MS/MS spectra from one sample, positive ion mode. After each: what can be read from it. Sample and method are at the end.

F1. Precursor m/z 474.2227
110.0711 : 4, 120.0796 : 4, 271.1060 : 3, 281.0909 : 10 [C16H13N2O3+], 299.1022 : 86 [C16H15N2O4+], 300.1050 : 23, 317.1125 : 100 [C16H17N2O5+], 318.1154 : 23,
319.1184 : 3, 474.2267 : 3 [precursor]
The ion is C24H32N3O7+. Estimated probability 0.96. Eluted at 4.2 min.

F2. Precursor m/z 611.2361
121.0645 : 71 [C8H9O+], 129.1017 : 11 [C6H13N2O+], 164.0707 : 11 [C9H10NO2+], 180.1014 : 16 [C10H14NO2+], 187.0394 : 60 [C11H7O3+], 188.0417 : 18, 201.0540 : 17 [C12H9O3+], 230.0418 : 10 [C9H10O7+•],
235.1217 : 12 [C16H15N2+], 251.0672 : 14, 277.0500 : 14 [C17H9O4+], 283.0958 : 36 [C17H15O4+], 284.2016 : 12 [C19H26NO+], 285.1105 : 11 [C17H17O4+], 297.0764 : 9 [C17H13O5+], 309.0760 : 79 [C18H13O5+],
310.0781 : 14, 315.1015 : 12 [C21H15O3+], 345.1126 : 9 [C22H17O4+], 350.0986 : 23, 352.0878 : 13 [C15H16N2O8+•], 381.1117 : 11 [C25H17O4+], 446.1560 : 100 [C26H24NO6+], 447.1657 : 21,
472.1384 : 19 [C27H22NO7+], 473.1408 : 18, 474.1544 : 53 [C27H24NO7+], 475.1581 : 26
C35H35N2O8+; most likely C35H34N2O8 as [M+H]+. No structure assigned. Estimated probability 0.96. Eluted at 5.3 min.

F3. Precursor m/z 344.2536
91.0594 : 12, 103.0530 : 16 [C8H7+], 111.0445 : 11 [C6H7O2+], 120.0811 : 28 [C8H10N+], 132.0971 : 16, 133.0635 : 11 [C9H9O+], 136.0756 : 17 [C8H10NO+], 148.0399 : 20 [C8H6NO2+],
155.0836 : 11, 169.1367 : 12, 171.1435 : 12, 173.1298 : 11, 183.1494 : 13 [C10H19N2O+], 185.1650 : 100 [C10H21N2O+], 186.1665 : 14, 199.1767 : 20,
200.1843 : 14, 212.1143 : 11 [C10H16N2O3+•], 213.1578 : 13 [C11H21N2O2+], 217.0204 : 12, 221.0803 : 11, 231.1698 : 26 [C11H23N2O3+], 244.0446 : 11, 245.1860 : 18 [C12H25N2O3+ (C5H9NO lost)],
265.0458 : 12, 272.0963 : 11, 282.1820 : 14, 325.1110 : 11
The ion is C17H34N3O4+. Estimated probability 0.93. Eluted at 3.7 min.

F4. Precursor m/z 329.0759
85.0155 : 3, 92.0731 : 4, 116.0690 : 5, 120.0873 : 4, 126.9693 : 4, 142.1192 : 3, 184.0418 : 6, 187.1429 : 5,
193.0738 : 6 [C13H9N2+], 209.0735 : 4, 222.0716 : 5, 224.0386 : 5, 229.0399 : 5, 229.1284 : 4, 231.0560 : 4, 244.0105 : 4,
249.0641 : 28 [C15H9N2O2+ (CH4O4 lost)], 250.0698 : 3, 265.0583 : 35 [C15H9N2O3+ (CH2O2 + H2O lost)], 266.0602 : 7, 293.0555 : 100 [C16H9N2O4+ (2 H2O lost)], 293.1017 : 4, 294.0577 : 32, 298.9147 : 3,
311.0639 : 69 [C16H11N2O5+ (H2O lost)], 312.0674 : 7, 314.1416 : 5, 329.0799 : 5
C16H13N2O6+; most likely C16H12N2O6 as [M+H]+. No structure assigned. Estimated probability 0.94. Eluted at 1.7 min.
Structure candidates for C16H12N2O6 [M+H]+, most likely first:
- 11% Actinocin, Cc1c2oc3c(C)ccc(C(=O)O)c3nc-2c(C(=O)O)c(N)c1=O
- 89% something else

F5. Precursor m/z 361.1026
106.0650 : 6 [C7H8N+], 134.0585 : 10 [C8H8NO+], 162.0542 : 100 [C9H8NO2+], 163.0578 : 9, 180.0650 : 53 [C9H10NO3+], 181.0670 : 4
C17H17N2O7+; most likely C17H16N2O7 as [M+H]+. No structure assigned. Estimated probability 0.91. Eluted at 4.1 min.

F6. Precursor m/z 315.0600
136.0782 : 4, 138.0927 : 4, 143.9417 : 5, 145.1725 : 5, 156.0084 : 4, 167.0557 : 4, 173.1276 : 6, 180.0671 : 5,
195.0574 : 6, 207.0602 : 7, 209.0511 : 4, 209.9833 : 6, 223.0516 : 9, 224.0325 : 5, 232.0330 : 4, 235.0486 : 20,
236.0543 : 5, 237.0344 : 4, 246.1109 : 4, 251.0420 : 25 [C11H9NO6+•], 253.0618 : 5, 254.1016 : 4, 270.1097 : 5, 279.0384 : 100,
280.0425 : 10, 281.0455 : 7, 297.0490 : 47 [C15H9N2O5+ (H2O lost)], 298.0560 : 17 [C15H10N2O5+•]
C15H11N2O6+; most likely C15H10N2O6 as [M+H]+. No structure assigned. Estimated probability 0.94. Eluted at 1.7 min.

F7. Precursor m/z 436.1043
110.0659 : 8, 129.0942 : 8, 132.0652 : 5, 137.0762 : 6, 155.0804 : 9, 162.0489 : 9, 168.0594 : 6, 173.0120 : 5,
174.0489 : 5, 180.0948 : 6, 199.1739 : 5, 213.0637 : 7, 258.0179 : 5, 265.1291 : 6, 307.2722 : 5, 310.0504 : 5,
362.1718 : 8, 372.0887 : 10, 375.2283 : 5, 391.1890 : 7, 399.0938 : 21, 400.0836 : 100, 401.0896 : 20, 417.0980 : 8,
418.0923 : 67 [C15H14FN9O3P+ (H2O lost)], 418.6720 : 6, 419.0977 : 20, 436.1038 : 25 [precursor]
Formula only (level 4): C15H15FN9O4P, [M+H]+. Eluted at 4.6 min.

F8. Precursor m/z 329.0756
113.9645 : 3, 116.0684 : 4, 133.0598 : 4, 148.0389 : 5 [C8H6NO2+], 152.1078 : 4, 160.0211 : 3, 166.0478 : 4, 173.0907 : 6,
192.0650 : 4, 195.9366 : 3, 196.0368 : 7, 214.8589 : 3, 224.0343 : 9, 237.0665 : 4, 239.1813 : 3, 249.0661 : 11 [C15H9N2O2+ (CH4O4 lost)],
250.0696 : 6, 265.0601 : 16 [C15H9N2O3+ (CH2O2 + H2O lost)], 266.0614 : 4, 293.0550 : 100 [C16H9N2O4+ (2 H2O lost)], 294.0568 : 21, 295.0589 : 3, 311.0665 : 39 [C16H11N2O5+ (H2O lost)], 312.0627 : 5
C16H13N2O6+; most likely C16H12N2O6 as [M+H]+. No structure assigned. Estimated probability 0.94. Eluted at 1.1 min.
Structure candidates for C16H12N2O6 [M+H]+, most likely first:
- 11% Actinocin, Cc1c2oc3c(C)ccc(C(=O)O)c3nc-2c(C(=O)O)c(N)c1=O
- 89% something else

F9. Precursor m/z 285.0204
92.0490 : 13 [C6H6N+], 103.0545 : 5 [C8H7+], 108.0438 : 81 [C6H6NO+], 109.0470 : 5, 120.0803 : 16 [C8H10N+], 130.0152 : 16 [C4H5ClN3+], 132.0132 : 5, 156.0108 : 100 [C6H6NO2S+],
157.0141 : 8, 158.0084 : 4, 175.1186 : 4, 184.0733 : 3, 269.1271 : 5, 285.0165 : 3 [precursor]
[M+H]+ of C10H9ClN4O2S: Sulfachloropyridazine, Nc1ccc(S(=O)(=O)Nc2ccc(Cl)nn2)cc1, or an isomer much like it. Class: Benzene and substituted derivatives. Estimated probability 0.92. Eluted at 3.5 min.
Structure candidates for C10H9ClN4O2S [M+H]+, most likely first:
- 44% Sulfachloropyridazine, Nc1ccc(S(=O)(=O)Nc2ccc(Cl)nn2)cc1
- 4% Sulfaclozine, Nc1ccc(S(=O)(=O)Nc2cncc(Cl)n2)cc1
- 52% something else

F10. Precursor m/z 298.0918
105.0368 : 8, 118.0277 : 8 [C7H4NO+], 120.0447 : 11 [C7H6NO+], 120.0808 : 16 [C8H10N+], 135.0305 : 34 [C7H5NO2+•], 146.0205 : 31, 148.0385 : 100 [C8H6NO2+], 149.0389 : 27,
152.0334 : 9 [C7H6NO3+], 153.0403 : 20 [C7H7NO3+•], 154.0495 : 8 [C7H8NO3+], 161.0563 : 8, 164.0320 : 20, 166.0505 : 57, 175.1216 : 8, 183.0804 : 9,
188.0438 : 8, 195.0724 : 10, 199.0989 : 9, 206.0828 : 13, 209.0282 : 9, 236.0579 : 10, 239.0248 : 12, 244.0571 : 12 [C10H12O7+•],
252.0872 : 14 [C12H14NO5+ (CH2O2 lost)], 275.2664 : 9, 280.0806 : 13 [C13H14NO6+ (H2O lost)], 294.2865 : 8
C13H16NO7+; most likely C13H15NO7 as [M+H]+. No structure assigned. Estimated probability 0.92. Eluted at 1.4 min.
Structure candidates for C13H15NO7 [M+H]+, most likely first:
- 8% O=C(O)CCCC(Nc1cc(C(=O)O)ccc1O)C(=O)O
- 4% O=C(O)CCCC(Nc1c(O)cccc1C(=O)O)C(=O)O
- 88% something else

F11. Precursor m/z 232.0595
92.0560 : 8, 103.0548 : 22 [C8H7+], 115.0545 : 9 [C9H7+], 117.0623 : 7, 120.0185 : 7, 121.0293 : 10, 123.8441 : 7, 128.0524 : 12,
129.0555 : 8, 130.0652 : 49 [C9H8N+], 131.0481 : 10 [C9H7O+], 132.0452 : 12, 136.0750 : 7, 140.0478 : 14 [C10H6N+ (C2H4O4 lost)], 141.0585 : 29, 142.0654 : 10 [C10H8N+ (C2H2O4 lost)],
143.9727 : 7, 144.0435 : 9 [C9H6NO+ (C3H4O3 lost)], 157.0498 : 13, 158.0591 : 69 [C10H8NO+ (C2H2O3 lost)], 159.0633 : 17, 168.0426 : 17 [C11H6NO+ (CH2O2 + H2O lost)], 186.0531 : 60 [C11H8NO2+ (CH2O2 lost)], 186.0916 : 10,
187.0565 : 10, 214.0488 : 100 [C12H8NO3+ (H2O lost)], 215.0522 : 17, 232.0615 : 42 [precursor]
C12H10NO4+; most likely C12H9NO4 as [M+H]+. No structure assigned. Estimated probability 0.93. Eluted at 4.9 min.

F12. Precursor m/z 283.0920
108.0437 : 24 [C6H6NO+], 110.0701 : 12, 119.0490 : 8 [C8H7O+], 120.0788 : 11, 130.0506 : 17 [C5H8NO3+], 131.0505 : 8, 134.0943 : 7, 135.0309 : 12 [C7H5NO2+•],
136.0389 : 100 [C7H6NO2+], 136.0635 : 18 [C7H8N2O+•], 137.0419 : 9, 146.0568 : 8, 148.0379 : 9 [C8H6NO2+], 152.0343 : 9 [C7H6NO3+], 153.0432 : 6, 154.0491 : 44 [C7H8NO3+],
155.0517 : 7, 160.0364 : 14, 166.0487 : 6 [C8H8NO3+], 172.0365 : 10 [C7H8O5+•], 174.0551 : 7 [C10H8NO2+], 190.0482 : 14 [C10H8NO3+ (C2H7NO3 lost)], 192.0634 : 8 [C10H10NO3+ (C2H5NO3 lost)], 202.0481 : 11 [C11H8NO3+ (CH7NO3 lost)],
231.1516 : 6, 248.0551 : 61 [C12H10NO5+ (H2O + NH3 lost)], 249.0567 : 11, 266.0629 : 21 [C12H12NO6+ (NH3 lost)]
C12H15N2O6+; most likely C12H14N2O6 as [M+H]+. No structure assigned. Estimated probability 0.96. Eluted at 0.6 min.

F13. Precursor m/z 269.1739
91.0524 : 33, 105.0691 : 70 [C8H9+], 107.0860 : 53 [C8H11+], 109.0980 : 28, 117.0664 : 32, 119.0842 : 63 [C9H11+], 120.0800 : 42, 121.1006 : 57 [C9H13+],
131.0837 : 59, 133.1000 : 78 [C10H13+], 135.0803 : 55 [C9H11O+], 135.1168 : 41 [C10H15+], 142.0779 : 33 [C11H10+•], 145.1019 : 71, 147.1169 : 74 [C11H15+], 149.0940 : 49,
149.1308 : 37 [C11H17+], 151.1122 : 43 [C10H15O+], 159.1196 : 35, 161.0980 : 43, 163.1460 : 53, 173.1331 : 56, 179.1049 : 100 [C11H15O2+ (C4H10O2 lost)], 187.1471 : 35 [C14H19+ (CH6O4 lost)],
193.1230 : 40 [C12H17O2+ (C3H8O2 lost)], 205.1564 : 31 [C14H21O+ (CH2O2 + H2O lost)], 215.1407 : 41 [C15H19O+ (3 H2O lost)], 233.1516 : 56 [C15H21O2+ (2 H2O lost)]
Formula C15H24O4 ([M+H]+), rings plus double bonds: 4. No structure assigned. Eluted at 2.9 min.

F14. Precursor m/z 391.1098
108.0440 : 4, 136.0389 : 34 [C7H6NO2+], 152.0703 : 4 [C8H10NO2+], 178.0497 : 98 [C9H8NO3+], 179.0521 : 8, 196.0601 : 100 [C9H10NO4+], 197.0630 : 7
The ion is C18H19N2O8+. Estimated probability 1.00. Eluted at 2.2 min.

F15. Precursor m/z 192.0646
91.0537 : 3 [C7H7+ benzyl/tropylium], 104.0513 : 6, 107.0485 : 4, 118.0648 : 7 [C8H8N+ (C2H2O3 lost)], 128.0487 : 88 [C9H6N+ (CH2O2 + H2O lost)], 129.0513 : 12, 132.0430 : 27 [C8H6NO+ (C2H4O2 lost)], 133.0482 : 3,
146.0594 : 100 [C9H8NO+ (CH2O2 lost)], 147.0623 : 10
[M+H]+, C10H9NO3, c12ccccc1C(CC(=O)O)C(O)=N2, (2-oxo-2,3-dihydro-1H-indol-3-yl)acetic acid [level 2]. Eluted at 2.9 min.

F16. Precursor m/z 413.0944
144.0793 : 12 [C10H10N+], 178.0503 : 5 [C9H8NO3+], 196.0607 : 4 [C9H10NO4+], 208.0286 : 6, 217.0993 : 3, 218.0412 : 100 [C9H9NNaO4+], 219.0451 : 12, 226.0372 : 4
The ion is C18H18N2NaO8+. Class: Benzene and substituted derivatives. Estimated probability 0.97. Eluted at 2.0 min.

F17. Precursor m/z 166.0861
91.0545 : 5 [C7H7+ benzyl/tropylium], 93.0704 : 3 [C7H9+ (C2H3NO2 lost)], 103.0544 : 88 [C8H7+ (CH5NO2 lost)], 104.0573 : 11, 107.0506 : 3, 118.0646 : 3 [C8H8N+ (CH4O2 lost)], 119.0716 : 3, 120.0808 : 100 [C8H10N+ phenylalanine immonium],
121.0837 : 9
Neutral formula C9H11NO2 ([M+H]+); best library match Phenylalanine, SMILES NC(Cc1ccccc1)C(=O)O. Eluted at 0.6 min.

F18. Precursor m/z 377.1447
120.0804 : 7 [C8H10N+], 166.0869 : 4, 172.0860 : 19 [C10H10N3+], 173.0876 : 4, 175.0884 : 4, 187.1063 : 3, 190.0976 : 3, 192.0640 : 3,
197.0914 : 4, 198.0636 : 6, 198.1044 : 3, 200.0802 : 10 [C11H10N3O+], 216.0768 : 9 [C11H10N3O2+], 243.0869 : 100, 244.0896 : 20, 359.1347 : 12 [C17H19N4O5+ (H2O lost)],
377.1454 : 31 [precursor]
[M+H]+ of C17H20N4O6: Riboflavin, Cc1cc2nc3c(=O)[nH]c(=O)nc-3n(CC(O)C(O)C(O)CO)c2cc1C, or an isomer much like it. Estimated probability 0.93. Eluted at 3.2 min.
Structure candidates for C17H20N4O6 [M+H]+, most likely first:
- 46% Riboflavin, Cc1cc2nc3c(=O)[nH]c(=O)nc-3n(CC(O)C(O)C(O)CO)c2cc1C
- 54% something else

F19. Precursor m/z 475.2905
103.0527 : 4, 110.0700 : 6 [C5H8N3+], 116.0720 : 4, 120.0813 : 38 [C8H10N+], 121.0653 : 6 [C8H9O+], 129.0999 : 5, 133.0658 : 4, 159.0921 : 4,
183.1510 : 8, 185.1273 : 5 [C9H17N2O2+], 201.1213 : 5 [C9H17N2O3+], 201.1489 : 4, 213.1604 : 6 [C11H21N2O2+], 219.1465 : 17, 220.0910 : 4, 220.1531 : 4,
229.1530 : 100 [C11H21N2O3+], 230.1551 : 18, 232.1025 : 4, 247.1469 : 4, 307.1302 : 5, 315.1687 : 5 [C18H23N2O3+], 352.1333 : 5, 356.1595 : 4,
385.6693 : 4, 409.6760 : 4, 438.2097 : 4, 456.1117 : 5
C25H39N4O5+; most likely C25H38N4O5 as [M+H]+. No structure assigned. Estimated probability 0.99. Eluted at 4.6 min.

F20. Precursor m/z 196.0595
108.0440 : 70 [C6H6NO+ (C3H4O3 lost)], 109.0475 : 9, 110.0604 : 3 [C6H8NO+ (C3H2O3 lost)], 136.0388 : 100 [C7H6NO2+ (C2H4O2 lost)], 137.0412 : 5, 150.0551 : 6 [C8H8NO2+ (CH2O2 lost)], 154.0485 : 3 [C7H8NO3+ (C2H2O lost)], 178.0484 : 35 [C9H8NO3+ (H2O lost)],
179.0518 : 4
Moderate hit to N-Acetyl Mesalazine, c1c(NC(C)=O)ccc(O)c1C(=O)O; C9H9NO4 as [M+H]+. The formula is firmer than the structure. Eluted at 1.8 min.

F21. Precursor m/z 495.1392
120.0791 : 10 [C8H10N+], 129.1000 : 13, 133.0290 : 7, 136.0730 : 7, 153.0579 : 6, 157.0950 : 6, 166.0857 : 9, 187.0851 : 6,
193.0673 : 7, 199.1812 : 7, 201.1267 : 7, 215.1422 : 9, 229.1546 : 6, 251.0788 : 7, 285.1235 : 6, 298.1417 : 6,
307.1949 : 6, 370.1069 : 6, 421.1038 : 6, 459.1170 : 99 [C18H16FN8O6+ (2 H2O lost)], 459.1717 : 6, 460.1191 : 27, 461.1166 : 9 [C17H17N8O8+ (CH3F lost)], 477.1272 : 100 [C18H18FN8O7+ (H2O lost)],
478.1305 : 50, 478.2602 : 6, 479.1333 : 8, 495.1379 : 38 [precursor]
Formula only (level 4): C18H19FN8O8, [M+H]+. Eluted at 4.0 min.

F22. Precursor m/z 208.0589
89.0372 : 3, 108.0445 : 4 [C6H6NO+], 116.0497 : 16 [C8H6N+ (C2H4O4 lost)], 119.0231 : 3, 132.0448 : 4, 133.0818 : 4, 134.0580 : 11, 135.0530 : 4,
144.0437 : 77 [C9H6NO+ (CH2O2 + H2O lost)], 145.0466 : 9, 146.0590 : 3, 147.0692 : 3, 148.0381 : 20 [C8H6NO2+ (C2H4O2 lost)], 149.0418 : 3, 149.9994 : 3, 151.0407 : 6,
154.9945 : 3, 159.0912 : 5, 162.0540 : 100 [C9H8NO2+ (CH2O2 lost)], 162.0864 : 3, 163.0107 : 4, 163.0567 : 14, 164.0558 : 4, 189.0642 : 3,
190.0385 : 3
C10H10NO4+; most likely C10H9NO4 as [M+H]+. No structure assigned. Estimated probability 0.95. Eluted at 0.8 min.
Structure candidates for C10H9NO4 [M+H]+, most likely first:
- 14% 2-(7-hydroxy-2-oxo-1,3-dihydroindol-3-yl)acetic acid, O=C(O)CC1C(=O)Nc2c(O)cccc21
- 5% 2-(6-hydroxy-2-oxo-1,3-dihydroindol-3-yl)acetic acid, O=C(O)CC1C(=O)Nc2cc(O)ccc21
- 3% 2-(5-hydroxy-2-oxo-1,3-dihydroindol-3-yl)acetic acid, O=C(O)CC1C(=O)Nc2ccc(O)cc21 (in silico)
- 78% something else

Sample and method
Species: Homo sapiens
Acquired on: maXis
Preparation in this study: C18 reversed-phase LC-MS/MS, positive polarity, maXis instrument.
Sample metadata: material: stool; clinical group: inflammatory bowel disease; method: C18 LC-MS/MS, positive mode, maXis
Dataset: IBD Biobank Stool Samples - C18-LC-MS/MS Positive Polarity
